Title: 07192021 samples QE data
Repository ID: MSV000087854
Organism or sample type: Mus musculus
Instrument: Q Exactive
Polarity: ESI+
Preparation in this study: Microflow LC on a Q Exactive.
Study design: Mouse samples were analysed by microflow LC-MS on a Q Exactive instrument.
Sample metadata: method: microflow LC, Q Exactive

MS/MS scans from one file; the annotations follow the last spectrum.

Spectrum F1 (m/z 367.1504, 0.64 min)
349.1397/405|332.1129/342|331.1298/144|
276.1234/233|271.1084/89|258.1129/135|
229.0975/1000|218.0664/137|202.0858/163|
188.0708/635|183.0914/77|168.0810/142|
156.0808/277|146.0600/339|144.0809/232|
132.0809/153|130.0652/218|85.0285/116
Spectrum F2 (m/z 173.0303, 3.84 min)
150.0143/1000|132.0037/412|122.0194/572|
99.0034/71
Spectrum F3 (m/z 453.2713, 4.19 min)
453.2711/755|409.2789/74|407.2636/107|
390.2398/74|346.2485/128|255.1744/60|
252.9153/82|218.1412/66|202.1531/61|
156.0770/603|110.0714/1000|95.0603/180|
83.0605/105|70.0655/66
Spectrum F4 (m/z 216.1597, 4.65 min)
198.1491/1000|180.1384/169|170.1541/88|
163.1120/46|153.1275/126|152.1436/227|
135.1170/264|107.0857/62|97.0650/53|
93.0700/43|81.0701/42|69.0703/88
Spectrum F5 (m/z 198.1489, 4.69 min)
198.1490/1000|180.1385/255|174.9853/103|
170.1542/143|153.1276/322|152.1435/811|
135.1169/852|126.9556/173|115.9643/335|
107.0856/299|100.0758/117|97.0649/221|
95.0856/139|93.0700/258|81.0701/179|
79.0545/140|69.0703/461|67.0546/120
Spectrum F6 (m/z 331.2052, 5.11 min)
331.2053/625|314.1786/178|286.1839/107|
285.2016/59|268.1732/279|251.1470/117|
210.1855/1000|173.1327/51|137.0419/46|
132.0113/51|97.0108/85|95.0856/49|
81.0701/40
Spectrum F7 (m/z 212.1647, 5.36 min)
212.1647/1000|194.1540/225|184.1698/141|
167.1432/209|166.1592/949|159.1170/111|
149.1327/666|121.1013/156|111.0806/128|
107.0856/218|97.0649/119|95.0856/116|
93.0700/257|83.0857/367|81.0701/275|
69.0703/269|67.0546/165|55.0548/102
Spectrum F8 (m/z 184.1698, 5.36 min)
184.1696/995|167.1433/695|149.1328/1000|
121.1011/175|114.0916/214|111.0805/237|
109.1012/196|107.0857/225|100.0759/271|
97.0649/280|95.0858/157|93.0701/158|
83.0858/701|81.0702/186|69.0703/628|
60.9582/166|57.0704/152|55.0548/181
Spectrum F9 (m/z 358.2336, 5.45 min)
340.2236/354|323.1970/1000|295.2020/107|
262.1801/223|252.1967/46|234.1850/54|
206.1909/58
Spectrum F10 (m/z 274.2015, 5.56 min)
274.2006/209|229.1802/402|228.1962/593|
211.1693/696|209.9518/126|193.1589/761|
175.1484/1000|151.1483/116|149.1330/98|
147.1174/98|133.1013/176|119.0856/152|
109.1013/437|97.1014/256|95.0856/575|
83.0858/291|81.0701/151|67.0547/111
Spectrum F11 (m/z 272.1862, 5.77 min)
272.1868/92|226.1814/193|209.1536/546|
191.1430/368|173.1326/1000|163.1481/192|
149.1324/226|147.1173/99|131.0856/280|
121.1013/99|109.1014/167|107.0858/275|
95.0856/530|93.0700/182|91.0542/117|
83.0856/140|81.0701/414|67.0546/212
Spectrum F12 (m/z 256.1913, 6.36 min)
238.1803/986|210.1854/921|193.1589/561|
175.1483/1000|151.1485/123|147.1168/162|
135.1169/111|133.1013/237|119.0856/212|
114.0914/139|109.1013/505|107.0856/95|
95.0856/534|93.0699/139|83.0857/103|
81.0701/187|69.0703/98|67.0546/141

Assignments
F1 (367.1504): [M+H]+ of C17H22N2O7. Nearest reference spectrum 1-beta-D-Glucopyranosyl-L-tryptophan, c1cccc2c(CC(N)C(=O)O)cn(C3OC(CO)C(O)C(O)C3O)c12; the fit is partial, so an isomer is as likely.
Peak assignments: 332.1129 C17H18NO6+ (loss of H2O + NH3); 276.1234 C15H18NO4+ (loss of C2H5NO3); 258.1129 C15H16NO3+; 229.0975 C13H13N2O2+; 218.0664 C8H12NO6+; 202.0858 C12H12NO2+; 188.0708 C11H10NO2+; 183.0914 C12H11N2+; 168.0810 C12H10N+; 156.0808 C11H10N+; 146.0600 C9H8NO+; 144.0809 C10H10N+; 132.0809 C9H10N+; 130.0652 C9H8N+; 85.0285 C4H5O2+
F2 (173.0303): Unknown.
F3 (453.2713): C22H37N4O6+; most likely C22H36N4O6 as [M+H]+. No structure assigned. Likely class: Carboxylic acids and derivatives.
Peak assignments: 453.2711 C22H37N4O6+ (precursor); 390.2398 C21H32N3O4+ (loss of CH5NO2); 346.2485 C20H32N3O2+; 255.1744 C18H23O+; 156.0770 C6H10N3O2+; 110.0714 C5H8N3+; 95.0603 C5H7N2+; 83.0605 C4H7N2+; 70.0655 C4H8N+
F4 (216.1597): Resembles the [M+H]+ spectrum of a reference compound (CCCC(C)CC(CN)CC(=O)O, m/z 188.1645); the precursor differs by +CO. That gives C11H21NO3 ([M+H]+). The formula is firmer than the structure.
Peak assignments: 198.1491 C11H20NO2+ (loss of H2O); 180.1384 C11H18NO+ (loss of 2 H2O); 170.1541 C10H20NO+ (loss of CH2O2); 163.1120 C11H15O+ (loss of 2 H2O + NH3); 153.1275 C10H17O+ (loss of CH5NO2); 152.1436 C10H18N+ (loss of CH2O2 + H2O); 135.1170 C10H15+ (loss of CH7NO3); 107.0857 C8H11+; 97.0650 C6H9O+; 93.0700 C7H9+; 81.0701 C6H9+; 69.0703 C5H9+
F5 (198.1489): Ion formula C11H20NO2+; adduct and structure open. Possibly an in-source product of F4.
Peak assignments: 198.1490 C11H20NO2+ (precursor); 180.1385 C11H18NO+ (loss of H2O); 170.1542 C10H20NO+ (loss of CO); 153.1276 C10H17O+ (loss of CH3NO); 152.1435 C10H18N+ (loss of CH2O2); 135.1169 C10H15+ (loss of CH5NO2); 107.0856 C8H11+ (loss of C3H9NO2); 100.0758 C5H10NO+ (loss of C6H10O); 97.0649 C6H9O+; 95.0856 C7H11+; 93.0700 C7H9+; 81.0701 C6H9+; 79.0545 C6H7+; 69.0703 C5H9+; 67.0546 C5H7+
F6 (331.2052): Ion formula C16H31N2O3S+; adduct and structure open. Likely class: Carboxylic acids and derivatives.
Peak assignments: 331.2053 C16H31N2O3S+ (precursor); 314.1786 C16H28NO3S+ (loss of NH3); 286.1839 C15H28NO2S+ (loss of CH3NO); 268.1732 C15H26NOS+ (loss of CH5NO2); 251.1470 C15H23OS+ (loss of CH8N2O2); 210.1855 C13H24NO+; 173.1327 C13H17+; 137.0419 C8H9S+; 132.0113 C4H6NO2S+; 97.0108 C5H5S+; 95.0856 C7H11+; 81.0701 C6H9+
F7 (212.1647): Level 3: related to the [M+H-H2O]+ ion of Dodecanedioic acid, O=C(O)CCCCCCCCCCC(=O)O, with +HN -O (-0.9840 Da). Ion formula C12H22NO2+. The link is tentative.
Peak assignments: 212.1647 C12H22NO2+ (precursor); 167.1432 C11H19O+ (loss of CH3NO); 166.1592 C11H20N+ (loss of CH2O2); 159.1170 C12H15+ (loss of 2 H2O + NH3); 149.1327 C11H17+ (loss of CH5NO2); 121.1013 C9H13+ (loss of C3H9NO2); 111.0806 C7H11O+; 107.0856 C8H11+; 97.0649 C6H9O+; 95.0856 C7H11+; 93.0700 C7H9+; 83.0857 C6H11+; 81.0701 C6H9+; 69.0703 C5H9+; 67.0546 C5H7+; 55.0548 C4H7+
F8 (184.1698): Ion formula C11H22NO+; adduct and structure open. Estimated probability 0.99.
Structure candidates for C11H23NO2 [M+H-H2O]+, most likely first: 3-hydroxyundecanamide, CCCCCCCCC(O)CC(N)=O, p=0.23; other, p=0.77
Peak assignments: 184.1696 C11H22NO+ (precursor); 167.1433 C11H19O+ (loss of NH3); 149.1328 C11H17+ (loss of H2O + NH3); 121.1011 C9H13+ (loss of C2H9NO); 114.0916 C6H12NO+ (loss of C5H10); 111.0805 C7H11O+ (loss of C4H11N); 109.1012 C8H13+ (loss of C3H9NO); 107.0857 C8H11+ (loss of C3H11NO); 100.0759 C5H10NO+ (loss of C6H12); 97.0649 C6H9O+ (loss of C5H13N); 95.0858 C7H11+ (loss of C4H11NO); 93.0701 C7H9+ (loss of C4H13NO); 83.0858 C6H11+; 81.0702 C6H9+; 69.0703 C5H9+; 57.0704 C4H9+; 55.0548 C4H7+
F9 (358.2336): Level 4: C17H31N3O5 | [M+H]+.
Peak assignments: 340.2236 C17H30N3O4+ (loss of H2O); 323.1970 C17H27N2O4+ (loss of H2O + NH3); 295.2020 C16H27N2O3+ (loss of CH5NO2); 262.1801 C16H24NO2+ (loss of CH8N2O3); 252.1967 C15H26NO2+; 234.1850 C15H24NO+; 206.1909 C14H24N+
F10 (274.2015): Ion formula C14H28NO4+; adduct and structure open.
Peak assignments: 274.2006 C14H28NO4+ (precursor); 229.1802 C13H25O3+ (loss of CH3NO); 228.1962 C13H26NO2+ (loss of CH2O2); 211.1693 C13H23O2+ (loss of CH5NO2); 193.1589 C13H21O+ (loss of CH7NO3); 175.1484 C13H19+ (loss of CH9NO4); 151.1483 C11H19+; 149.1330 C11H17+; 147.1174 C11H15+; 133.1013 C10H13+; 119.0856 C9H11+; 109.1013 C8H13+; 97.1014 C7H13+; 95.0856 C7H11+; 83.0858 C6H11+; 81.0701 C6H9+; 67.0547 C5H7+
F11 (272.1862): Ion formula C14H26NO4+; adduct and structure open.
Peak assignments: 272.1868 C14H26NO4+ (precursor); 226.1814 C13H24NO2+ (loss of CH2O2); 209.1536 C13H21O2+ (loss of CH5NO2); 191.1430 C13H19O+ (loss of CH7NO3); 173.1326 C13H17+ (loss of CH9NO4); 163.1481 C12H19+; 149.1324 C11H17+; 147.1173 C11H15+; 131.0856 C10H11+; 121.1013 C9H13+; 109.1014 C8H13+; 107.0858 C8H11+; 95.0856 C7H11+; 93.0700 C7H9+; 91.0542 C7H7+; 83.0856 C6H11+; 81.0701 C6H9+; 67.0546 C5H7+
F12 (256.1913): C14H26NO3+; most likely C14H25NO3 as [M+H]+. No structure assigned. Estimated probability 0.90.
Peak assignments: 238.1803 C14H24NO2+ (loss of H2O); 210.1854 C13H24NO+ (loss of CH2O2); 193.1589 C13H21O+ (loss of CH5NO2); 175.1483 C13H19+ (loss of CH7NO3); 151.1485 C11H19+; 147.1168 C11H15+; 135.1169 C10H15+; 133.1013 C10H13+; 119.0856 C9H11+; 114.0914 C6H12NO+; 109.1013 C8H13+; 107.0856 C8H11+; 95.0856 C7H11+; 93.0699 C7H9+; 83.0857 C6H11+; 81.0701 C6H9+; 69.0703 C5H9+; 67.0546 C5H7+
